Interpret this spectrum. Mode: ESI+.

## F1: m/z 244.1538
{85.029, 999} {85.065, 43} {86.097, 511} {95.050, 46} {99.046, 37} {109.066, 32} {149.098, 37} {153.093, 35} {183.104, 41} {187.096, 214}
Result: Ion formula C12H22NO4+; adduct and structure open. Confidence 0.98. It comes off at 87 s.
Assigned peaks: 187.096: C9H15O4+ (C3H7N lost); 95.050: C6H7O+ (C6H15NO3 lost); 86.097: C5H12N+ (C7H10O4 lost); 85.065: C5H9O+ (C7H13NO3 lost); 85.029: C4H5O2+ (C8H17NO2 lost)

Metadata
Listed for the study as a whole: Homo sapiens, environmental samples
Mass spectrometer: Orbitrap (Q-Exactive)
Preparation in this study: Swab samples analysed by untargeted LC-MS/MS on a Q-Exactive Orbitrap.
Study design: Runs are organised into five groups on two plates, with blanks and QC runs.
This injection: material: swab
Accession: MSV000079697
